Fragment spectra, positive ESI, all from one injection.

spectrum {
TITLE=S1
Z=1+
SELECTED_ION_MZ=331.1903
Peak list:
#1 [95.0862,25.5] [C7H11+]
#2 [157.1016,26.1] [C12H13+ (C8H14O4 lost)]
#3 [169.1013,28.4] [C13H13+ (C7H14O4 lost)]
#4 [171.1169,32.2] [C13H15+ (C7H12O4 lost)]
#5 [183.1168,36.6] [C14H15+ (C6H12O4 lost)]
#6 [197.1325,65.7] [C15H17+ (C5H10O4 lost)]
#7 [211.1485,70.5] [C16H19+ (C4H8O4 lost)]
#8 [225.1282,33.6] [C16H17O+ (C4H10O3 lost)]
#9 [225.1642,32.7] [C17H21+ (C3H6O4 lost)]
#10 [239.1429,82.7] [C17H19O+ (C3H8O3 lost)]
#11 [253.1596,37.4] [C18H21O+ (C2H6O3 lost)]
#12 [257.1543,56.3] [C17H21O2+ (C3H6O2 lost)]
#13 [267.1380,32.0] [C18H19O2+ (C2H8O2 lost)]
#14 [271.1340,33.8] [C17H19O3+ (C3H8O lost)]
#15 [271.1699,100.0] [C18H23O2+ (C2H4O2 lost)]
#16 [299.1650,97.5] [C19H23O3+ (CH4O lost)]
#17 [313.1801,25.2] [C20H25O3+ (H2O lost)]
#18 [331.1905,93.1] [C20H27O4+ precursor]
}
The ion is C20H27O4+. Confidence 1.00. It comes off at 10.4 min.

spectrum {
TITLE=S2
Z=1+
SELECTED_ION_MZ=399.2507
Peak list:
#1 [83.0861,29.2] [C6H11+]
#2 [98.9846,27.1] [H4O4P+]
#3 [101.0965,27.3] [C6H13O+]
#4 [125.0000,8.4] [C2H6O4P+]
#5 [143.0104,20.7] [C2H8O5P+]
#6 [199.0730,100.0] [C6H16O5P+]
#7 [243.0991,3.0] [C8H20O6P+ (C10H20O lost)]
#8 [299.1617,33.6]
#9 [399.2532,4.7] [C18H40O7P+ precursor]
}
Level 2: Tri(butoxyethyl)phosphate | C18H39O7P | [M+H]+ | CCCCOCCOP(=O)(OCCOCCCC)OCCOCCCC. It comes off at 10.4 min.

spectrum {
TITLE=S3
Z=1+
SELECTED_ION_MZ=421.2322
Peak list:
#1 [141.0888,1.4] [C6H14NaO2+]
#2 [146.9818,34.3] [C2H5NaO4P+]
#3 [203.0445,5.8] [C6H13NaO4P+]
#4 [221.0550,11.0] [C6H15NaO5P+]
#5 [321.1436,31.1]
#6 [421.2329,100.0] [C18H39NaO7P+ precursor]
}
Ion C18H39NaO7P+, likely [M+Na]+ of C18H39O7P; structure open. Confidence 0.99. It comes off at 10.4 min.
Candidates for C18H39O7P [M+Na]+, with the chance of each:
  Tri(butoxyethyl)phosphate, CCCCOCCOP(=O)(OCCOCCCC)OCCOCCCC (0.17)
  other (0.83)

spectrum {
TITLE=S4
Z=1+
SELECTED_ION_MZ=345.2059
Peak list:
#1 [183.1168,24.5] [C14H15+ (C7H14O4 lost)]
#2 [197.1329,30.8] [C15H17+ (C6H12O4 lost)]
#3 [211.1122,31.7] [C15H15O+ (C6H14O3 lost)]
#4 [211.1487,27.1] [C16H19+ (C5H10O4 lost)]
#5 [225.1279,40.2] [C16H17O+ (C5H12O3 lost)]
#6 [225.1630,30.8]
#7 [253.1229,29.3]
#8 [253.1591,33.2] [C18H21O+ (C3H8O3 lost)]
#9 [267.1748,67.0] [C19H23O+ (C2H6O3 lost)]
#10 [271.1694,41.6] [C18H23O2+ (C3H6O2 lost)]
#11 [285.1486,48.4] [C18H21O3+ (C3H8O lost)]
#12 [285.1850,69.6] [C19H25O2+ (C2H4O2 lost)]
#13 [295.1684,37.5]
#14 [299.2009,24.8] [C20H27O2+ (CH2O2 lost)]
#15 [313.1425,33.2]
#16 [313.1801,72.2] [C20H25O3+ (CH4O lost)]
#17 [327.1950,27.0]
#18 [345.2061,100.0] [C21H29O4+ precursor]
}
The ion is C21H29O4+. Confidence 1.00. It comes off at 10.5 min.

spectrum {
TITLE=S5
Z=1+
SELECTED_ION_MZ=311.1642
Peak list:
#1 [95.0860,3.4]
#2 [115.0394,3.2]
#3 [133.0652,3.2]
#4 [195.1290,3.2]
#5 [222.1039,49.3] [C16H14O+•]
#6 [223.1096,3.8]
#7 [223.1465,3.7]
#8 [237.1280,3.6]
#9 [251.1430,100.0] [C18H19O+ (C2H4O2 lost)]
#10 [279.1379,68.0] [C19H19O2+ (CH4O lost)]
#11 [283.2166,3.7]
#12 [311.1649,14.9] [C20H23O3+ precursor]
}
The ion is C20H23O3+. Confidence 0.99. It comes off at 10.5 min.

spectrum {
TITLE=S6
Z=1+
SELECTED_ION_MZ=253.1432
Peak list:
#1 [95.0856,62.9] [C7H11+ (C7H10O4 lost)]
#2 [107.0862,48.4] [C8H11+ (C6H10O4 lost)]
#3 [109.1015,38.1] [C8H13+ (C6H8O4 lost)]
#4 [133.1015,100.0] [C10H13+ (C4H8O4 lost)]
#5 [137.0597,68.6] [C8H9O2+ (C6H12O2 lost)]
#6 [161.0962,37.2] [C11H13O+ (C3H8O3 lost)]
#7 [165.0552,55.2] [C9H9O3+ (C5H12O lost)]
#8 [183.1165,36.2]
#9 [184.8892,81.8]
#10 [193.1027,46.5]
#11 [193.1225,96.6] [C12H17O2+ (C2H4O2 lost)]
#12 [197.0806,57.9] [C10H13O4+ (C4H8 lost)]
#13 [211.1113,39.8]
#14 [211.1489,61.0]
#15 [221.1178,88.7] [C13H17O3+ (CH4O lost)]
#16 [225.1283,37.1]
#17 [235.1488,46.1]
#18 [238.1345,39.4]
}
The ion is C14H21O4+. Confidence 0.94. It comes off at 10.6 min.
Candidates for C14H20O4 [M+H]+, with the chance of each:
  dimethyl adamantane-1,3-dicarboxylate, COC(=O)C12CC3CC(C1)CC(C(=O)OC)(C3)C2 (0.32)
  (3-acetyloxy-1-adamantyl) acetate, CC(=O)OC12CC3CC(C1)CC(OC(C)=O)(C3)C2 (0.08)
  methyl 3-acetyloxyadamantane-1-carboxylate, COC(=O)C12CC3CC(CC(OC(C)=O)(C3)C1)C2 (0.05)
  other (0.55)

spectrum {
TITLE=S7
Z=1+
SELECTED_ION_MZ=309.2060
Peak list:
#1 [83.0861,16.4] [C6H11+]
#2 [115.0393,100.0] [C5H7O3+ (C13H22O lost)]
#3 [123.0443,16.3] [C7H7O2+ (C11H22O2 lost)]
#4 [133.1013,28.4] [C10H13+ (C8H16O4 lost)]
#5 [137.0598,34.7] [C8H9O2+ (C10H20O2 lost)]
#6 [147.1169,13.3] [C11H15+ (C7H14O4 lost)]
#7 [151.1117,14.8] [C10H15O+ (C8H14O3 lost)]
#8 [153.0546,16.5] [C8H9O3+ (C10H20O lost)]
#9 [165.0546,42.5] [C9H9O3+ (C9H20O lost)]
#10 [175.1117,26.5] [C12H15O+ (C6H14O3 lost)]
#11 [179.1066,30.1] [C11H15O2+ (C7H14O2 lost)]
#12 [193.1223,89.0] [C12H17O2+ (C6H12O2 lost)]
#13 [197.0808,16.5] [C10H13O4+ (C8H16 lost)]
#14 [221.1171,56.5] [C13H17O3+ (C5H12O lost)]
#15 [239.1276,15.9] [C13H19O4+ (C5H10 lost)]
#16 [249.1847,23.9] [C16H25O2+ (C2H4O2 lost)]
#17 [253.1434,27.8] [C14H21O4+ (C4H8 lost)]
#18 [281.2111,59.2] [C17H29O3+ (CO lost)]
}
The ion is C18H29O4+. Confidence 1.00. It comes off at 10.6 min.

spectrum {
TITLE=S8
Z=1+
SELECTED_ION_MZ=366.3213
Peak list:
#1 [85.1017,19.6] [C6H13+]
#2 [89.0602,100.0]
#3 [107.0706,5.4] [C4H11O3+]
#4 [133.0860,41.3]
#5 [151.0966,8.8] [C6H15O4+]
#6 [177.1122,8.2]
#7 [195.1228,43.2] [C8H19O5+ (C11H25N lost)]
#8 [349.2947,27.4]
}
Ion C19H44NO5+, likely [M+NH4]+ of C19H40O5; structure open. Confidence 0.99. It comes off at 10.6 min.
Candidates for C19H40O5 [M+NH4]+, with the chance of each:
  2-[2-[2-(2-undecoxyethoxy)ethoxy]ethoxy]ethanol, CCCCCCCCCCCOCCOCCOCCOCCO (0.49)
  other (0.51)

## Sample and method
Source given for the study: environmental samples
MS platform: Q Exactive
Setting: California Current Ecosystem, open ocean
Extract: solid-phase extraction, PPL cartridge
Material: seawater dissolved organic matter
Project: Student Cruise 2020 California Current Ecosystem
